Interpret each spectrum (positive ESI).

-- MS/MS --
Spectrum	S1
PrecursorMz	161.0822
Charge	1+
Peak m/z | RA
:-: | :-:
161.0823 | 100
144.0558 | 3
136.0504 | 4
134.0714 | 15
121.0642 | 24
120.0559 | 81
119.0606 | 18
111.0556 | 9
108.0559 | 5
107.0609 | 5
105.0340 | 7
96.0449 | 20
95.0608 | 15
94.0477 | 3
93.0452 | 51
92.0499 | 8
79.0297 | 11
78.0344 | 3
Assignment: Ion formula C8H9N4+; adduct and structure open. Observed at 0.1 min.
Annotated peaks: 79.0297: C4H3N2+; 92.0499: C6H6N+; 93.0452: C5H5N2+; 95.0608: C5H7N2+; 107.0609: C6H7N2+; 108.0559: C5H6N3+; 119.0606: C7H7N2+; 120.0559: C6H6N3+; 121.0642: C6H7N3+•; 134.0714: C7H8N3+; 161.0823: precursor

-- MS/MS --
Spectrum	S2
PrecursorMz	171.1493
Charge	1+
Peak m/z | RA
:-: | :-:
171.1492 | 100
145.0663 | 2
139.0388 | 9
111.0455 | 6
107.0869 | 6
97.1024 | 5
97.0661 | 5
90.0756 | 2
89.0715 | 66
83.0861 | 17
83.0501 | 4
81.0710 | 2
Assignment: Ion C9H19N2O+, likely [M+H]+ of C9H18N2O; structure open. Observed at 0.1 min.
Candidates for C9H18N2O [M+H]+, with the chance of each: 0.25 3-Cyclohexyl-1,1-dimethylurea, CN(C)C(=O)NC1CCCCC1; 0.05 1-Cyclohexyl-3-ethylurea, CCNC(=O)NC1CCCCC1; 0.70 other
Annotated peaks: 83.0501: C5H7O+; 83.0861: C6H11+; 89.0715: C3H9N2O+; 171.1492: precursor

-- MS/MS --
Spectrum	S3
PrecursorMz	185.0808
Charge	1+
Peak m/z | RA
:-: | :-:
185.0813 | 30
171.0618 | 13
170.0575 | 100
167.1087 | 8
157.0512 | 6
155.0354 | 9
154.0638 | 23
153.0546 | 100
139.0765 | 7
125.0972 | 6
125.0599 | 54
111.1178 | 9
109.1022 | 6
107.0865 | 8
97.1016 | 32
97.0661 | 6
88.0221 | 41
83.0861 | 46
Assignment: Ion C9H13O4+, likely [M+H]+ of C9H12O4; structure open. Observed at 0.1 min.
Annotated peaks: 83.0861: C6H11+; 97.1016: C7H13+; 107.0865: C8H11+; 125.0599: C7H9O2+; 139.0765: C8H11O2+; 153.0546: C8H9O3+; 170.0575: C8H10O4+•; 185.0813: precursor

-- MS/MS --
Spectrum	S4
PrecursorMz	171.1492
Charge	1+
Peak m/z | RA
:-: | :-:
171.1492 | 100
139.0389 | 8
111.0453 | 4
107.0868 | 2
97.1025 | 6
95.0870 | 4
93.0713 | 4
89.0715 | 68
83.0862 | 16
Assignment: Ion C9H19N2O+, likely [M+H]+ of C9H18N2O; structure open. Observed at 0.2 min.
Candidates for C9H18N2O [M+H]+, with the chance of each: 0.25 3-Cyclohexyl-1,1-dimethylurea, CN(C)C(=O)NC1CCCCC1; 0.05 1-Cyclohexyl-3-ethylurea, CCNC(=O)NC1CCCCC1; 0.70 other
Annotated peaks: 83.0862: C6H11+; 89.0715: C3H9N2O+; 171.1492: precursor

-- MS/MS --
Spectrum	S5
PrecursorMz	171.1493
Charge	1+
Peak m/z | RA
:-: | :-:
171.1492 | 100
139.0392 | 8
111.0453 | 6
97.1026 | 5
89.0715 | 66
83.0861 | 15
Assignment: Ion C9H19N2O+, likely [M+H]+ of C9H18N2O; structure open. Observed at 0.3 min.
Candidates for C9H18N2O [M+H]+, with the chance of each: 0.25 3-Cyclohexyl-1,1-dimethylurea, CN(C)C(=O)NC1CCCCC1; 0.05 1-Cyclohexyl-3-ethylurea, CCNC(=O)NC1CCCCC1; 0.70 other
Annotated peaks: 83.0861: C6H11+; 89.0715: C3H9N2O+; 171.1492: precursor

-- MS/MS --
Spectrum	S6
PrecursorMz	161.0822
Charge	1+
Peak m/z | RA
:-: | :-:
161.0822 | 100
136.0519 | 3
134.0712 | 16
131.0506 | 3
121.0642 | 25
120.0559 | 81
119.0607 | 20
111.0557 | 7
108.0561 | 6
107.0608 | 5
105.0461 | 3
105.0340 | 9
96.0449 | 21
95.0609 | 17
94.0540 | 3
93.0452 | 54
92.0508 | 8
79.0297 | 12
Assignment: Ion formula C8H9N4+; adduct and structure open. Observed at 0.3 min.
Annotated peaks: 79.0297: C4H3N2+; 93.0452: C5H5N2+; 95.0609: C5H7N2+; 107.0608: C6H7N2+; 108.0561: C5H6N3+; 119.0607: C7H7N2+; 120.0559: C6H6N3+; 121.0642: C6H7N3+•; 134.0712: C7H8N3+; 161.0822: precursor

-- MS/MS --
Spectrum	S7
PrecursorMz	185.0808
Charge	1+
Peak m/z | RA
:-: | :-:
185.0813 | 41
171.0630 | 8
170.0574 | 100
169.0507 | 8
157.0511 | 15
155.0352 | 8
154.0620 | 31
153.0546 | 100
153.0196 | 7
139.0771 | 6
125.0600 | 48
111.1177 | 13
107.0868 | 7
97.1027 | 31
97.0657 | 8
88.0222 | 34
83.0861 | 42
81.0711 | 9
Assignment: Ion C9H13O4+, likely [M+H]+ of C9H12O4; structure open. Observed at 0.3 min.
Annotated peaks: 83.0861: C6H11+; 97.0657: C6H9O+; 125.0600: C7H9O2+; 153.0546: C8H9O3+; 154.0620: C8H10O3+•; 169.0507: C8H9O4+; 170.0574: C8H10O4+•; 185.0813: precursor

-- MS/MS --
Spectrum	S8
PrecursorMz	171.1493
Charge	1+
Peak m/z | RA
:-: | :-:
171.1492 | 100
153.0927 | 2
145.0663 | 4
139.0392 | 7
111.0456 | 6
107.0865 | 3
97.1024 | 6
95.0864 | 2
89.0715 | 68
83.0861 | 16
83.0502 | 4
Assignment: Ion C9H19N2O+, likely [M+H]+ of C9H18N2O; structure open. Observed at 0.4 min.
Candidates for C9H18N2O [M+H]+, with the chance of each: 0.25 3-Cyclohexyl-1,1-dimethylurea, CN(C)C(=O)NC1CCCCC1; 0.05 1-Cyclohexyl-3-ethylurea, CCNC(=O)NC1CCCCC1; 0.70 other
Annotated peaks: 83.0502: C5H7O+; 83.0861: C6H11+; 89.0715: C3H9N2O+; 107.0865: C8H11+; 171.1492: precursor

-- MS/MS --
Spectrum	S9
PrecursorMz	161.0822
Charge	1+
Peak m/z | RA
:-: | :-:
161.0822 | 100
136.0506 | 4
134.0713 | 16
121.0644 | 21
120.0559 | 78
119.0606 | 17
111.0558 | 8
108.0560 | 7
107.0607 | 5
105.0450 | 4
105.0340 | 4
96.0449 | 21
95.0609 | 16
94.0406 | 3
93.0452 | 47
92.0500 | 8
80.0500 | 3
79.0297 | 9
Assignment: Ion formula C8H9N4+; adduct and structure open. Observed at 0.4 min.
Annotated peaks: 79.0297: C4H3N2+; 92.0500: C6H6N+; 93.0452: C5H5N2+; 94.0406: C4H4N3+; 95.0609: C5H7N2+; 105.0450: C6H5N2+; 107.0607: C6H7N2+; 108.0560: C5H6N3+; 119.0606: C7H7N2+; 120.0559: C6H6N3+; 121.0644: C6H7N3+•; 134.0713: C7H8N3+; 161.0822: precursor

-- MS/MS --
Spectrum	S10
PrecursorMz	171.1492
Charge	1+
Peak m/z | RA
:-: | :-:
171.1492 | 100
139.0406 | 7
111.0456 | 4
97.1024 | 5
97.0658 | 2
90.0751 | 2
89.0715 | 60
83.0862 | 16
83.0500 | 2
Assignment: Ion C9H19N2O+, likely [M+H]+ of C9H18N2O; structure open. Observed at 0.5 min.
Candidates for C9H18N2O [M+H]+, with the chance of each: 0.25 3-Cyclohexyl-1,1-dimethylurea, CN(C)C(=O)NC1CCCCC1; 0.05 1-Cyclohexyl-3-ethylurea, CCNC(=O)NC1CCCCC1; 0.70 other
Annotated peaks: 83.0862: C6H11+; 89.0715: C3H9N2O+; 171.1492: precursor

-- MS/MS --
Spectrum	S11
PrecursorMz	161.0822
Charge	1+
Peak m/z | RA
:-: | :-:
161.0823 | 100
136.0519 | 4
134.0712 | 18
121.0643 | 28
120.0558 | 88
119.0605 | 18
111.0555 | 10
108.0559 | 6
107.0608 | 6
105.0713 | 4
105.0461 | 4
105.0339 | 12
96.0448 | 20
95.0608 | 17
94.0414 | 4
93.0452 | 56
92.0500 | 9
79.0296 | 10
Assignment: Ion formula C8H9N4+; adduct and structure open. Observed at 0.5 min.
Annotated peaks: 79.0296: C4H3N2+; 92.0500: C6H6N+; 93.0452: C5H5N2+; 95.0608: C5H7N2+; 107.0608: C6H7N2+; 108.0559: C5H6N3+; 119.0605: C7H7N2+; 120.0558: C6H6N3+; 121.0643: C6H7N3+•; 134.0712: C7H8N3+; 161.0823: precursor

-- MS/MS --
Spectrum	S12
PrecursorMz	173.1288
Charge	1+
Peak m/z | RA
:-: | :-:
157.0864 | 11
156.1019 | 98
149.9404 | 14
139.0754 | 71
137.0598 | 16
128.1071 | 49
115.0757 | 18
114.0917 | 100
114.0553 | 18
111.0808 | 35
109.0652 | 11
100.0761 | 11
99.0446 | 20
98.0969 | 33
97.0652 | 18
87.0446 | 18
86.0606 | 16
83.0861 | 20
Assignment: Ion formula probably C8H17N2O2+. Observed at 0.6 min.
Annotated peaks: 83.0861: C6H11+; 86.0606: C4H8NO+; 87.0446: C4H7O2+; 97.0652: C6H9O+; 98.0969: C6H12N+; 99.0446: C5H7O2+; 100.0761: C5H10NO+; 109.0652: C7H9O+; 111.0808: C7H11O+; 114.0553: C5H8NO2+; 114.0917: C6H12NO+; 115.0757: C6H11O2+; 128.1071: C7H14NO+; 156.1019: C8H14NO2+

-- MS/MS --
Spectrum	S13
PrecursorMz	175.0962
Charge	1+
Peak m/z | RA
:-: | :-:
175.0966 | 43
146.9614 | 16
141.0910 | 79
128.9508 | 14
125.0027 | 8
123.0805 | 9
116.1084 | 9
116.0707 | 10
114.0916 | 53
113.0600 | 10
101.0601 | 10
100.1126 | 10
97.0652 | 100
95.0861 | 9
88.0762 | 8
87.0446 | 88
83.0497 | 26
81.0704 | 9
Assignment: Ion C8H15O4+, likely [M+H]+ of C8H14O4; structure open. Observed at 0.7 min.
Annotated peaks: 81.0704: C6H9+; 83.0497: C5H7O+; 87.0446: C4H7O2+; 95.0861: C7H11+; 97.0652: C6H9O+; 101.0601: C5H9O2+; 113.0600: C6H9O2+; 175.0966: precursor

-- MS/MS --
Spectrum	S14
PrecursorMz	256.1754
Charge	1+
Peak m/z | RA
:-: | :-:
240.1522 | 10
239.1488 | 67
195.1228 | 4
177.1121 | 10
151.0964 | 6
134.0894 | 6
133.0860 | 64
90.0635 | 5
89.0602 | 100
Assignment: Best structure, with high confidence: pentaethylene glycol, OCCOCCOCCOCCOCCO (C10H22O6, [M+NH4]+). Likely class: Organooxygen compounds. Observed at 0.8 min.
Candidates for C10H22O6 [M+NH4]+, with the chance of each: 0.91 pentaethylene glycol, OCCOCCOCCOCCOCCO; 0.09 other
Annotated peaks: 89.0602: C4H9O2+ (*CCOCCO); 151.0964: C6H15O4+ (*OCCOCCOCCO); 177.1121: C8H17O4+ (*CCOCCOCCOCCO); 195.1228: C8H19O5+ (*OCCOCCOCCOCCO); 239.1488: C10H23O6+

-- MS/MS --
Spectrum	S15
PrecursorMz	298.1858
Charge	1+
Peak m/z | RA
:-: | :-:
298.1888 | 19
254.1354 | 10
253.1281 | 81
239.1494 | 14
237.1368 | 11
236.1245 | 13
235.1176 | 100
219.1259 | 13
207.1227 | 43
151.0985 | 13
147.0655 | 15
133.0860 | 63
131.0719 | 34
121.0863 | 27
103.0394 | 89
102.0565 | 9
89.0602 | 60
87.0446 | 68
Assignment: Ion C12H28NO7+, likely [M+NH4]+ of C12H24O7; structure open. Likely class: Carboxylic acids and derivatives. Observed at 0.8 min.
Candidates for C12H24O7 [M+NH4]+, with the chance of each: 0.48 CCOC(=O)COCCOCCOCCOCCO; 0.52 other
Annotated peaks: 87.0446: C4H7O2+; 89.0602: C4H9O2+; 103.0394: C4H7O3+; 121.0863: C5H13O3+; 147.0655: C6H11O4+; 151.0985: C9H13NO+•; 207.1227: C9H19O5+; 235.1176: C10H19O6+; 239.1494: C10H23O6+; 253.1281: C10H21O7+; 298.1888: precursor

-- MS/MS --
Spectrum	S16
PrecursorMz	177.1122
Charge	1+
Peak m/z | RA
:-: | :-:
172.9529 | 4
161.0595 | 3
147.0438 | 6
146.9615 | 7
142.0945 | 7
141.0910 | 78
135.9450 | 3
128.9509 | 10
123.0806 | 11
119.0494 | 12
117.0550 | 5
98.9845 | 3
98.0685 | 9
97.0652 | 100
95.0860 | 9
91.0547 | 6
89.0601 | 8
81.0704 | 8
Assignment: Ion C8H17O4+, likely [M+H]+ of C8H16O4; structure open. Observed at 0.8 min.
Candidates for C8H16O4 [M+H]+, with the chance of each: 0.18 CC(O)C1(O)CCC(O)OC1C (in silico); 0.04 2,3-Dihydropyrenophorolic acid, CC(O)CCC(O)CCC(=O)O; 0.78 other
Annotated peaks: 81.0704: C6H9+; 89.0601: C4H9O2+; 91.0547: C7H7+; 95.0860: C7H11+; 97.0652: C6H9O+; 117.0550: C5H9O3+; 123.0806: C8H11O+; 141.0910: C8H13O2+

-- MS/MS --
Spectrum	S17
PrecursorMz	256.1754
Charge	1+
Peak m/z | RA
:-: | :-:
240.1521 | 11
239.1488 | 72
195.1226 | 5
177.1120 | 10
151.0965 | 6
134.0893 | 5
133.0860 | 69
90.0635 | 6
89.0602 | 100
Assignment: Best structure, with high confidence: pentaethylene glycol, OCCOCCOCCOCCOCCO (C10H22O6, [M+NH4]+). Likely class: Organooxygen compounds. Observed at 0.9 min.
Candidates for C10H22O6 [M+NH4]+, with the chance of each: 0.91 pentaethylene glycol, OCCOCCOCCOCCOCCO; 0.09 other
Annotated peaks: 89.0602: C4H9O2+ (*CCOCCO); 151.0965: C6H15O4+ (*OCCOCCOCCO); 177.1120: C8H17O4+ (*CCOCCOCCOCCO); 195.1226: C8H19O5+ (*OCCOCCOCCOCCO); 239.1488: C10H23O6+

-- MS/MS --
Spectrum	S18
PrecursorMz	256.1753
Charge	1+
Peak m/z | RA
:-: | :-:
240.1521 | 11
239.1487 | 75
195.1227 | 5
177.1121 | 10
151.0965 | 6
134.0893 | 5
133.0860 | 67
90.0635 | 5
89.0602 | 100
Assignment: Best structure, with high confidence: pentaethylene glycol, OCCOCCOCCOCCOCCO (C10H22O6, [M+NH4]+). Likely class: Organooxygen compounds. Observed at 1.0 min.
Candidates for C10H22O6 [M+NH4]+, with the chance of each: 0.91 pentaethylene glycol, OCCOCCOCCOCCOCCO; 0.09 other
Annotated peaks: 89.0602: C4H9O2+ (*CCOCCO); 151.0965: C6H15O4+ (*OCCOCCOCCO); 177.1121: C8H17O4+ (*CCOCCOCCOCCO); 195.1227: C8H19O5+ (*OCCOCCOCCOCCO); 239.1487: C10H23O6+

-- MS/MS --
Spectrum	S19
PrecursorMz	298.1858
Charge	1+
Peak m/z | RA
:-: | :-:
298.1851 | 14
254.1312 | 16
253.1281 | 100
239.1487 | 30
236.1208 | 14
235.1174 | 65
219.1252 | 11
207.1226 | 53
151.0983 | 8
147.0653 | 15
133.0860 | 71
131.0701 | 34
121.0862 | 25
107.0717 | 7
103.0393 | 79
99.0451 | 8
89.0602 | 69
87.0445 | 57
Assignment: Ion C12H28NO7+, likely [M+NH4]+ of C12H24O7; structure open. Likely class: Carboxylic acids and derivatives. Observed at 1.0 min.
Candidates for C12H24O7 [M+NH4]+, with the chance of each: 0.48 CCOC(=O)COCCOCCOCCOCCO; 0.52 other
Annotated peaks: 87.0445: C4H7O2+; 89.0602: C4H9O2+; 99.0451: C5H7O2+; 103.0393: C4H7O3+; 121.0862: C5H13O3+; 131.0701: C6H11O3+; 147.0653: C6H11O4+; 207.1226: C9H19O5+; 235.1174: C10H19O6+; 239.1487: C10H23O6+; 253.1281: C10H21O7+; 298.1851: precursor

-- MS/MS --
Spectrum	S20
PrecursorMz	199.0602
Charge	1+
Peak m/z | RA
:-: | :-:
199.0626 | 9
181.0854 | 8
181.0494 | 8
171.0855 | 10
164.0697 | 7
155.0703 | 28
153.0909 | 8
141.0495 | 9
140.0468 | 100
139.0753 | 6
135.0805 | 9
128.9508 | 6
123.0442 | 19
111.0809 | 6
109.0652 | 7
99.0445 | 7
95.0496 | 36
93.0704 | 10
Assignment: Ion formula C9H11O5+; adduct and structure open. Likely class: Benzene and substituted derivatives. Observed at 1.0 min.
Annotated peaks: 93.0704: C7H9+; 95.0496: C6H7O+; 99.0445: C5H7O2+; 109.0652: C7H9O+; 111.0809: C7H11O+; 123.0442: C7H7O2+; 140.0468: C7H8O3+•; 155.0703: C8H11O3+; 181.0494: C9H9O4+; 199.0626: precursor

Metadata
Listed for the study as a whole: Homo sapiens, environmental samples
Instrument: Orbitrap (Q-Exactive)
Preparation in this study: Swab samples analysed by untargeted LC-MS/MS on a Q-Exactive Orbitrap.
Study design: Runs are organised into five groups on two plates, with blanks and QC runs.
Material: swab
MassIVE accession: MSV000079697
